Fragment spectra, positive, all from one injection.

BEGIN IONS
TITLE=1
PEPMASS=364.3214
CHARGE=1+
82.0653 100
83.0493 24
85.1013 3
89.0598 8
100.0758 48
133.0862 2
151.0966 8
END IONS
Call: Ion formula C23H42NO2+; adduct and structure open. Eluted at 694 s.
Peak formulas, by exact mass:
  82.0653 = C5H8N+
  83.0493 = C5H7O+
  100.0758 = C5H10NO+

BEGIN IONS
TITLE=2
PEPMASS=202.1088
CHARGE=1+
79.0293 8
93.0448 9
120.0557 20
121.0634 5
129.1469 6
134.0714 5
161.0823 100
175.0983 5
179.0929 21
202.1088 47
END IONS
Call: Ion formula C10H12N5+; adduct and structure open. Eluted at 696 s.
Peak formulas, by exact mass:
  79.0293 = C4H3N2+ (loss of C6H9N3)
  93.0448 = C5H5N2+ (loss of C5H7N3)
  120.0557 = C6H6N3+ (loss of C4H6N2)
  134.0714 = C7H8N3+ (loss of C3H4N2)
  161.0823 = C8H9N4+ (loss of C2H3N)
  175.0983 = C9H11N4+ (loss of HCN)
  202.1088 = precursor

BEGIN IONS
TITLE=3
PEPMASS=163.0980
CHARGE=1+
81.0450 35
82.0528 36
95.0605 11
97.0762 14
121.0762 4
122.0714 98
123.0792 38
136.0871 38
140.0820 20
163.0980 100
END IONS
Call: Ion formula C8H11N4+; adduct and structure open. Eluted at 705 s.
Peak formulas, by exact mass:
  81.0450 = C4H5N2+ (loss of C4H6N2)
  95.0605 = C5H7N2+ (loss of C3H4N2)
  97.0762 = C5H9N2+ (loss of C3H2N2)
  121.0762 = C7H9N2+ (loss of CH2N2)
  122.0714 = C6H8N3+ (loss of C2H3N)
  123.0792 = C6H9N3+•
  136.0871 = C7H10N3+ (loss of HCN)
  163.0980 = precursor

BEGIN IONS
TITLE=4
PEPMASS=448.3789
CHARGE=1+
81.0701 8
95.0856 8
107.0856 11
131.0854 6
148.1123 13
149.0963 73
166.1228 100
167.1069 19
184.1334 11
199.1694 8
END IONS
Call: Ion formula C28H50NO3+; adduct and structure open. Eluted at 693 s.
Peak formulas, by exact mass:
  81.0701 = C6H9+
  95.0856 = C7H11+
  107.0856 = C8H11+
  131.0854 = C10H11+
  148.1123 = C10H14N+
  149.0963 = C10H13O+
  166.1228 = C10H16NO+
  167.1069 = C10H15O2+
  184.1334 = C10H18NO2+
  199.1694 = C12H23O2+

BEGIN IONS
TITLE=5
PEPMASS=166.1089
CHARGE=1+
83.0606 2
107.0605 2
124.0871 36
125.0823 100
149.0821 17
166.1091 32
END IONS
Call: Ion formula C7H12N5+; adduct and structure open. Eluted at 701 s.
Peak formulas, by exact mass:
  124.0871 = C6H10N3+ (loss of CH2N2)
  125.0823 = C5H9N4+ (loss of C2H3N)
  149.0821 = C7H9N4+ (loss of NH3)
  166.1091 = precursor

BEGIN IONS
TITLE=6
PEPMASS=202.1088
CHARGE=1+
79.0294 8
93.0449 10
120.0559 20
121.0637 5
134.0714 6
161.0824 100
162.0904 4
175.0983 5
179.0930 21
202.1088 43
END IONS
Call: Ion formula C10H12N5+; adduct and structure open. Eluted at 711 s.
Peak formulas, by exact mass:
  79.0294 = C4H3N2+ (loss of C6H9N3)
  93.0449 = C5H5N2+ (loss of C5H7N3)
  120.0559 = C6H6N3+ (loss of C4H6N2)
  134.0714 = C7H8N3+ (loss of C3H4N2)
  161.0824 = C8H9N4+ (loss of C2H3N)
  175.0983 = C9H11N4+ (loss of HCN)
  202.1088 = precursor

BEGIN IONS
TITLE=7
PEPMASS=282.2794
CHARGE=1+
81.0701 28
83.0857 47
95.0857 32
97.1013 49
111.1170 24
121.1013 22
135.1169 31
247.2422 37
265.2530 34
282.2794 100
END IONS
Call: Ion formula C18H36NO+; adduct and structure open. Eluted at 682 s.
Peak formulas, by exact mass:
  81.0701 = C6H9+
  83.0857 = C6H11+ (loss of C12H25NO)
  95.0857 = C7H11+ (loss of C11H25NO)
  97.1013 = C7H13+ (loss of C11H23NO)
  111.1170 = C8H15+ (loss of C10H21NO)
  121.1013 = C9H13+ (loss of C9H23NO)
  135.1169 = C10H15+ (loss of C8H21NO)
  247.2422 = C18H31+ (loss of H2O + NH3)
  265.2530 = C18H33O+ (loss of NH3)
  282.2794 = precursor

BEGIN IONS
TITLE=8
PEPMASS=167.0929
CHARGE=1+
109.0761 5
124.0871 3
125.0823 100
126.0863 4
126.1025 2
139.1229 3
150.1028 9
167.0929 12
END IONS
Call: Likely formula C7H10N4O ([M+H]+, ion C7H11N4O+). Likely class: Organonitrogen compounds. Eluted at 706 s.
Ranked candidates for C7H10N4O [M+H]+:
  CC(=O)Nc1nc(C)nc(C)n1 (in silico) (6%)
  CC(=O)Nc1nnc(C)c(C)n1 (in silico) (5%)
  N-[6-(methylamino)pyrimidin-4-yl]acetamide, CNc1cc(NC(C)=O)ncn1 (4%)
  none of these (85%)
Peak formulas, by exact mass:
  109.0761 = C6H9N2+ (loss of CH2N2O)
  125.0823 = C5H9N4+ (loss of C2H2O)
  167.0929 = precursor

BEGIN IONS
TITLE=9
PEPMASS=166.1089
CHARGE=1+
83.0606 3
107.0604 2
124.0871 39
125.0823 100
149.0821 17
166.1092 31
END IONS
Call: Ion formula C7H12N5+; adduct and structure open. Eluted at 713 s.
Peak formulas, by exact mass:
  124.0871 = C6H10N3+ (loss of CH2N2)
  125.0823 = C5H9N4+ (loss of C2H3N)
  149.0821 = C7H9N4+ (loss of NH3)
  166.1092 = precursor

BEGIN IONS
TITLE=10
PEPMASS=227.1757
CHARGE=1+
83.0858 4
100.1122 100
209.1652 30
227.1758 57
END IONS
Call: Ion formula C12H23N2O2+; adduct and structure open. Eluted at 710 s.
Peak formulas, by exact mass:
  83.0858 = C6H11+ (loss of C6H12N2O2)
  100.1122 = C6H14N+ (loss of C6H9NO2)
  209.1652 = C12H21N2O+ (loss of H2O)
  227.1758 = precursor

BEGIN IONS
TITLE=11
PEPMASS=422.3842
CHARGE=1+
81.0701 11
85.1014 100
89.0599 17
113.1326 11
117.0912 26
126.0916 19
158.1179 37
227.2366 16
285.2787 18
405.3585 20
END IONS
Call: Ion formula C23H52NO5+; adduct and structure open. Likely class: Organooxygen compounds. Eluted at 705 s.
Peak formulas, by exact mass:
  81.0701 = C6H9+
  85.1014 = C6H13+
  113.1326 = C8H17+
  117.0912 = C6H13O2+
  158.1179 = C8H16NO2+
  227.2366 = C15H31O+ (loss of C8H21NO4)
  405.3585 = C23H49O5+ (loss of NH3)

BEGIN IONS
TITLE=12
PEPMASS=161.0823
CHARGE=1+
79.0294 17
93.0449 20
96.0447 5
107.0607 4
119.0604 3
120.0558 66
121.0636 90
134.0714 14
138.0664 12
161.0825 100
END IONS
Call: Ion formula C8H9N4+; adduct and structure open. Eluted at 709 s.
Peak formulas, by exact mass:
  79.0294 = C4H3N2+ (loss of C4H6N2)
  93.0449 = C5H5N2+ (loss of C3H4N2)
  120.0558 = C6H6N3+ (loss of C2H3N)
  121.0636 = C6H7N3+•
  134.0714 = C7H8N3+ (loss of HCN)
  161.0825 = precursor

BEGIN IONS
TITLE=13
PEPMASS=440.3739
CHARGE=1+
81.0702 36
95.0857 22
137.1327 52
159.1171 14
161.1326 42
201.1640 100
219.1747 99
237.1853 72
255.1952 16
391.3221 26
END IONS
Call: Ion formula C26H50NO4+; adduct and structure open. Eluted at 706 s.
Peak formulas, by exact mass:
  81.0702 = C6H9+
  95.0857 = C7H11+
  137.1327 = C10H17+
  159.1171 = C12H15+
  161.1326 = C12H17+
  201.1640 = C15H21+
  219.1747 = C15H23O+
  237.1853 = C15H25O2+
  255.1952 = C15H27O3+ (loss of C11H23NO)
  391.3221 = C25H43O3+ (loss of CH7NO)

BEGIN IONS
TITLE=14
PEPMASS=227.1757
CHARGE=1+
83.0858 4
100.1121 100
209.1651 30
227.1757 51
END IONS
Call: Ion formula C12H23N2O2+; adduct and structure open. Eluted at 691 s.
Peak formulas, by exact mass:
  100.1121 = C6H14N+ (loss of C6H9NO2)
  209.1651 = C12H21N2O+ (loss of H2O)
  227.1757 = precursor

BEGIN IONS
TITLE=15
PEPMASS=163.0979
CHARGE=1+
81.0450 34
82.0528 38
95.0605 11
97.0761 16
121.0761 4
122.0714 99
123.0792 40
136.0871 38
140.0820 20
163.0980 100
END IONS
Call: Ion formula C8H11N4+; adduct and structure open. Eluted at 699 s.
Peak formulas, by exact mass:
  81.0450 = C4H5N2+ (loss of C4H6N2)
  95.0605 = C5H7N2+ (loss of C3H4N2)
  97.0761 = C5H9N2+ (loss of C3H2N2)
  121.0761 = C7H9N2+ (loss of CH2N2)
  122.0714 = C6H8N3+ (loss of C2H3N)
  123.0792 = C6H9N3+•
  136.0871 = C7H10N3+ (loss of HCN)
  163.0980 = precursor

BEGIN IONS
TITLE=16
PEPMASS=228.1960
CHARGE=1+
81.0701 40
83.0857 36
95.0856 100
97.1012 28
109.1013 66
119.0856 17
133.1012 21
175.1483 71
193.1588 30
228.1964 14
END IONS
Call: Ion formula C13H26NO2+; adduct and structure open. Likely class: Fatty Acyls. Eluted at 677 s.
Peak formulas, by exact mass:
  81.0701 = C6H9+ (loss of C7H17NO2)
  83.0857 = C6H11+ (loss of C7H15NO2)
  95.0856 = C7H11+ (loss of C6H15NO2)
  97.1012 = C7H13+ (loss of C6H13NO2)
  109.1013 = C8H13+ (loss of C5H13NO2)
  119.0856 = C9H11+ (loss of C4H15NO2)
  133.1012 = C10H13+ (loss of C3H13NO2)
  175.1483 = C13H19+ (loss of 2 H2O + NH3)
  193.1588 = C13H21O+ (loss of H2O + NH3)
  228.1964 = precursor

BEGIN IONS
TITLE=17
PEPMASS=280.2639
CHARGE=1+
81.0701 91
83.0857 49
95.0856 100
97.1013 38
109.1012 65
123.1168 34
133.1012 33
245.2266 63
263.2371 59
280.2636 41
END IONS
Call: Ion formula C18H34NO+; adduct and structure open. Likely class: Fatty Acyls. Eluted at 679 s.
Peak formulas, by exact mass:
  81.0701 = C6H9+ (loss of C12H25NO)
  83.0857 = C6H11+ (loss of C12H23NO)
  95.0856 = C7H11+ (loss of C11H23NO)
  97.1013 = C7H13+ (loss of C11H21NO)
  109.1012 = C8H13+ (loss of C10H21NO)
  123.1168 = C9H15+ (loss of C9H19NO)
  133.1012 = C10H13+ (loss of C8H21NO)
  245.2266 = C18H29+ (loss of H2O + NH3)
  263.2371 = C18H31O+ (loss of NH3)
  280.2636 = precursor

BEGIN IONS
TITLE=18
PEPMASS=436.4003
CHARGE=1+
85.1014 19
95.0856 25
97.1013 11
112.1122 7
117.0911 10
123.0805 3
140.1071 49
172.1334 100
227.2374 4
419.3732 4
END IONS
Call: Ion formula C24H54NO5+; adduct and structure open. Likely class: Organooxygen compounds. Eluted at 715 s.
Peak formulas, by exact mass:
  85.1014 = C6H13+
  95.0856 = C7H11+
  97.1013 = C7H13+
  117.0911 = C6H13O2+
  172.1334 = C9H18NO2+
  419.3732 = C24H51O5+ (loss of NH3)

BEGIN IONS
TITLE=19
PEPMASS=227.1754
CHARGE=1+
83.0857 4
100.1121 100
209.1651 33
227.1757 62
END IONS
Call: Ion formula C12H23N2O2+; adduct and structure open. Eluted at 697 s.
Peak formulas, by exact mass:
  83.0857 = C6H11+ (loss of C6H12N2O2)
  100.1121 = C6H14N+ (loss of C6H9NO2)
  209.1651 = C12H21N2O+ (loss of H2O)
  227.1757 = precursor

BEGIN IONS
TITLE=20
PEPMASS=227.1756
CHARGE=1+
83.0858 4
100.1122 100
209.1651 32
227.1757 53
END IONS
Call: Ion formula C12H23N2O2+; adduct and structure open. Eluted at 703 s.
Peak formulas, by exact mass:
  100.1122 = C6H14N+ (loss of C6H9NO2)
  209.1651 = C12H21N2O+ (loss of H2O)
  227.1757 = precursor

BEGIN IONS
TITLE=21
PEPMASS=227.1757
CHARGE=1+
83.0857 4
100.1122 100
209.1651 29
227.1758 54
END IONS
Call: Ion formula C12H23N2O2+; adduct and structure open. Eluted at 715 s.
Peak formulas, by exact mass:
  100.1122 = C6H14N+ (loss of C6H9NO2)
  209.1651 = C12H21N2O+ (loss of H2O)
  227.1758 = precursor

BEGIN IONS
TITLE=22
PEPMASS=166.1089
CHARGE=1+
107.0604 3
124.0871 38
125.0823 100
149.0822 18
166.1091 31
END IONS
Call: Ion formula C7H12N5+; adduct and structure open. Eluted at 694 s.
Peak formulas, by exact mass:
  124.0871 = C6H10N3+ (loss of CH2N2)
  125.0823 = C5H9N4+ (loss of C2H3N)
  149.0822 = C7H9N4+ (loss of NH3)
  166.1091 = precursor

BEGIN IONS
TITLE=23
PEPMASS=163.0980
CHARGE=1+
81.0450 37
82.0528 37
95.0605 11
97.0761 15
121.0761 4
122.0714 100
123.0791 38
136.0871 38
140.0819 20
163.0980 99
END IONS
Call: Ion formula C8H11N4+; adduct and structure open. Eluted at 691 s.
Peak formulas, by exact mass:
  81.0450 = C4H5N2+ (loss of C4H6N2)
  95.0605 = C5H7N2+ (loss of C3H4N2)
  97.0761 = C5H9N2+ (loss of C3H2N2)
  121.0761 = C7H9N2+ (loss of CH2N2)
  122.0714 = C6H8N3+ (loss of C2H3N)
  123.0791 = C6H9N3+•
  136.0871 = C7H10N3+ (loss of HCN)
  163.0980 = precursor

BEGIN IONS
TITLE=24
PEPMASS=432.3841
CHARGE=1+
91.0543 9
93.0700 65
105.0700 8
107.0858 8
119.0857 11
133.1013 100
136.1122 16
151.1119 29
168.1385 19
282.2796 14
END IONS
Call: Likely formula C28H49NO2 ([M+H]+, ion C28H50NO2+). Eluted at 707 s.
Peak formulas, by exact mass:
  91.0543 = C7H7+
  93.0700 = C7H9+
  105.0700 = C8H9+
  107.0858 = C8H11+
  119.0857 = C9H11+
  133.1013 = C10H13+
  136.1122 = C9H14N+
  151.1119 = C10H15O+
  168.1385 = C10H18NO+
  282.2796 = C18H36NO+ (loss of C10H14O)

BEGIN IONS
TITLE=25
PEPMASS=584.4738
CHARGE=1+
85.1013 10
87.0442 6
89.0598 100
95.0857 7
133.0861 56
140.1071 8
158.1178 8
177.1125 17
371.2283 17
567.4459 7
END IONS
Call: Ion formula C30H66NO9+; adduct and structure open. Likely class: Organooxygen compounds. Eluted at 685 s.
Peak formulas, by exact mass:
  85.1013 = C6H13+
  87.0442 = C4H7O2+
  89.0598 = C4H9O2+
  95.0857 = C7H11+
  133.0861 = C6H13O3+
  158.1178 = C8H16NO2+
  177.1125 = C8H17O4+
  371.2283 = C16H35O9+
  567.4459 = C30H63O9+ (loss of NH3)

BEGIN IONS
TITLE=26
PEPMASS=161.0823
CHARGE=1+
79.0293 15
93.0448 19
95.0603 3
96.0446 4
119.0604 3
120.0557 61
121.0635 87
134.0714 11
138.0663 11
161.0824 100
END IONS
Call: Ion formula C8H9N4+; adduct and structure open. Eluted at 695 s.
Peak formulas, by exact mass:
  79.0293 = C4H3N2+ (loss of C4H6N2)
  93.0448 = C5H5N2+ (loss of C3H4N2)
  120.0557 = C6H6N3+ (loss of C2H3N)
  121.0635 = C6H7N3+•
  134.0714 = C7H8N3+ (loss of HCN)
  161.0824 = precursor

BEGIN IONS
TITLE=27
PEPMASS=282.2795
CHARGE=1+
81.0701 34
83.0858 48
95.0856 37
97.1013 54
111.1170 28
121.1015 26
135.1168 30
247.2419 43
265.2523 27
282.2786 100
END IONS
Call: Ion formula C18H36NO+; adduct and structure open. Likely class: Fatty Acyls. Eluted at 714 s.
Peak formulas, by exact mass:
  81.0701 = C6H9+
  83.0858 = C6H11+ (loss of C12H25NO)
  95.0856 = C7H11+ (loss of C11H25NO)
  97.1013 = C7H13+ (loss of C11H23NO)
  111.1170 = C8H15+ (loss of C10H21NO)
  121.1015 = C9H13+ (loss of C9H23NO)
  135.1168 = C10H15+ (loss of C8H21NO)
  247.2419 = C18H31+ (loss of H2O + NH3)
  265.2523 = C18H33O+ (loss of NH3)
  282.2786 = precursor

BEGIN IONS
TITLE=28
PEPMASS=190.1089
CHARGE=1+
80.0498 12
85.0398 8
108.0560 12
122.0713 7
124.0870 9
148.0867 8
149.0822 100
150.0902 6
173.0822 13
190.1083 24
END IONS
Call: Ion formula C9H12N5+; adduct and structure open. Eluted at 713 s.
Peak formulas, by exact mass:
  80.0498 = C5H6N+ (loss of C4H6N4)
  108.0560 = C5H6N3+ (loss of C4H6N2)
  122.0713 = C6H8N3+ (loss of C3H4N2)
  124.0870 = C6H10N3+ (loss of C3H2N2)
  148.0867 = C8H10N3+ (loss of CH2N2)
  149.0822 = C7H9N4+ (loss of C2H3N)
  173.0822 = C9H9N4+ (loss of NH3)
  190.1083 = precursor

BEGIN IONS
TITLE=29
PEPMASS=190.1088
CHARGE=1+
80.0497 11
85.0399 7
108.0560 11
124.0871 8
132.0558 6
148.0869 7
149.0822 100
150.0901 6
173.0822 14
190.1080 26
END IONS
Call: Ion formula C9H12N5+; adduct and structure open. Eluted at 703 s.
Peak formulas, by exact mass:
  80.0497 = C5H6N+ (loss of C4H6N4)
  108.0560 = C5H6N3+ (loss of C4H6N2)
  124.0871 = C6H10N3+ (loss of C3H2N2)
  132.0558 = C7H6N3+ (loss of C2H6N2)
  148.0869 = C8H10N3+ (loss of CH2N2)
  149.0822 = C7H9N4+ (loss of C2H3N)
  173.0822 = C9H9N4+ (loss of NH3)
  190.1080 = precursor

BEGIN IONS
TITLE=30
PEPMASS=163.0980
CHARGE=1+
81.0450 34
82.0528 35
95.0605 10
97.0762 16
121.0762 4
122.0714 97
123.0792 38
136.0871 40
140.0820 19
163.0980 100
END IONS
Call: Ion formula C8H11N4+; adduct and structure open. Eluted at 711 s.
Peak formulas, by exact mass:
  81.0450 = C4H5N2+ (loss of C4H6N2)
  95.0605 = C5H7N2+ (loss of C3H4N2)
  97.0762 = C5H9N2+ (loss of C3H2N2)
  121.0762 = C7H9N2+ (loss of CH2N2)
  122.0714 = C6H8N3+ (loss of C2H3N)
  123.0792 = C6H9N3+•
  136.0871 = C7H10N3+ (loss of HCN)
  163.0980 = precursor

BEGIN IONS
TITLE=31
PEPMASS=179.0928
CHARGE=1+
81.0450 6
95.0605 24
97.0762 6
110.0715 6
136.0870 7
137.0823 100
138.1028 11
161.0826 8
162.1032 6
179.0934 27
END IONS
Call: Ion formula C8H11N4O+; adduct and structure open. Eluted at 703 s.
Peak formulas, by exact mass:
  81.0450 = C4H5N2+ (loss of C4H6N2O)
  95.0605 = C5H7N2+ (loss of C3H4N2O)
  97.0762 = C5H9N2+ (loss of C3H2N2O)
  110.0715 = C5H8N3+ (loss of C3H3NO)
  136.0870 = C7H10N3+ (loss of HNCO)
  137.0823 = C6H9N4+ (loss of C2H2O)
  161.0826 = C8H9N4+ (loss of H2O)
  179.0934 = precursor

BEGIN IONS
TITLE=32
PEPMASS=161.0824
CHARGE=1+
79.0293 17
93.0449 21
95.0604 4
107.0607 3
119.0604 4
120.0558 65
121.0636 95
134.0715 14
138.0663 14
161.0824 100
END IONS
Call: Ion formula C8H9N4+; adduct and structure open. Eluted at 716 s.
Peak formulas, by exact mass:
  79.0293 = C4H3N2+ (loss of C4H6N2)
  93.0449 = C5H5N2+ (loss of C3H4N2)
  120.0558 = C6H6N3+ (loss of C2H3N)
  121.0636 = C6H7N3+•
  134.0715 = C7H8N3+ (loss of HCN)
  161.0824 = precursor

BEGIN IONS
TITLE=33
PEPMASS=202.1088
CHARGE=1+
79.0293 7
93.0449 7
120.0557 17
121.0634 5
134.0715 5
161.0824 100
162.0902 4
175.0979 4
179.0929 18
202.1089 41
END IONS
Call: Ion formula C10H12N5+; adduct and structure open. Eluted at 718 s.
Peak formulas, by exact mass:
  79.0293 = C4H3N2+ (loss of C6H9N3)
  93.0449 = C5H5N2+ (loss of C5H7N3)
  120.0557 = C6H6N3+ (loss of C4H6N2)
  134.0715 = C7H8N3+ (loss of C3H4N2)
  161.0824 = C8H9N4+ (loss of C2H3N)
  202.1089 = precursor

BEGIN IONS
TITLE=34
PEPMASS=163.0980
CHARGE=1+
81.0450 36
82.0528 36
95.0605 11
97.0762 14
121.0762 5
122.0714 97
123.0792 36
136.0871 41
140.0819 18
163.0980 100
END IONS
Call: Ion formula C8H11N4+; adduct and structure open. Eluted at 717 s.
Peak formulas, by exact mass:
  81.0450 = C4H5N2+ (loss of C4H6N2)
  95.0605 = C5H7N2+ (loss of C3H4N2)
  97.0762 = C5H9N2+ (loss of C3H2N2)
  121.0762 = C7H9N2+ (loss of CH2N2)
  122.0714 = C6H8N3+ (loss of C2H3N)
  123.0792 = C6H9N3+•
  136.0871 = C7H10N3+ (loss of HCN)
  163.0980 = precursor

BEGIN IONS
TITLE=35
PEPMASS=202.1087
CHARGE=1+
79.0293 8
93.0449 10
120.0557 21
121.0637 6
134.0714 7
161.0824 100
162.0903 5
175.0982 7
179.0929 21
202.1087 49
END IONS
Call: Ion formula C10H12N5+; adduct and structure open. Eluted at 702 s.
Peak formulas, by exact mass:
  79.0293 = C4H3N2+ (loss of C6H9N3)
  93.0449 = C5H5N2+ (loss of C5H7N3)
  120.0557 = C6H6N3+ (loss of C4H6N2)
  134.0714 = C7H8N3+ (loss of C3H4N2)
  161.0824 = C8H9N4+ (loss of C2H3N)
  175.0982 = C9H11N4+ (loss of HCN)
  202.1087 = precursor

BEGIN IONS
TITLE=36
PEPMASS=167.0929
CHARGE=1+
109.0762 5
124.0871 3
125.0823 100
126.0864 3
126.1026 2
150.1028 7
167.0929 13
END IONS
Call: Likely formula C7H10N4O ([M+H]+, ion C7H11N4O+). Likely class: Organonitrogen compounds. Eluted at 713 s.
Ranked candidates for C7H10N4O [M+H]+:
  CC(=O)Nc1nc(C)nc(C)n1 (in silico) (6%)
  CC(=O)Nc1nnc(C)c(C)n1 (in silico) (5%)
  N-[6-(methylamino)pyrimidin-4-yl]acetamide, CNc1cc(NC(C)=O)ncn1 (4%)
  none of these (85%)
Peak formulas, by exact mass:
  109.0762 = C6H9N2+ (loss of CH2N2O)
  125.0823 = C5H9N4+ (loss of C2H2O)
  167.0929 = precursor

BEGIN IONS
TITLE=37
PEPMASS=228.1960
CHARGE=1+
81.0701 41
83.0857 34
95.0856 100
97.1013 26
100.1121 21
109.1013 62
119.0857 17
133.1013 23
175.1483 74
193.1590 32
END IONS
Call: Ion formula C13H26NO2+; adduct and structure open. Likely class: Fatty Acyls. Eluted at 685 s.
Peak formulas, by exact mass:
  81.0701 = C6H9+ (loss of C7H17NO2)
  83.0857 = C6H11+ (loss of C7H15NO2)
  95.0856 = C7H11+ (loss of C6H15NO2)
  97.1013 = C7H13+ (loss of C6H13NO2)
  100.1121 = C6H14N+ (loss of C7H12O2)
  109.1013 = C8H13+ (loss of C5H13NO2)
  119.0857 = C9H11+ (loss of C4H15NO2)
  133.1013 = C10H13+ (loss of C3H13NO2)
  175.1483 = C13H19+ (loss of 2 H2O + NH3)
  193.1590 = C13H21O+ (loss of H2O + NH3)

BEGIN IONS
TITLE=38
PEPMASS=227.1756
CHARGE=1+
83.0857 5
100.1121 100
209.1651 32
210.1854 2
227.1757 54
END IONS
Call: Ion formula C12H23N2O2+; adduct and structure open. Eluted at 684 s.
Peak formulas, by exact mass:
  83.0857 = C6H11+ (loss of C6H12N2O2)
  100.1121 = C6H14N+ (loss of C6H9NO2)
  209.1651 = C12H21N2O+ (loss of H2O)
  227.1757 = precursor

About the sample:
Source given for the study: environmental samples
Acquired on: Q Exactive
Study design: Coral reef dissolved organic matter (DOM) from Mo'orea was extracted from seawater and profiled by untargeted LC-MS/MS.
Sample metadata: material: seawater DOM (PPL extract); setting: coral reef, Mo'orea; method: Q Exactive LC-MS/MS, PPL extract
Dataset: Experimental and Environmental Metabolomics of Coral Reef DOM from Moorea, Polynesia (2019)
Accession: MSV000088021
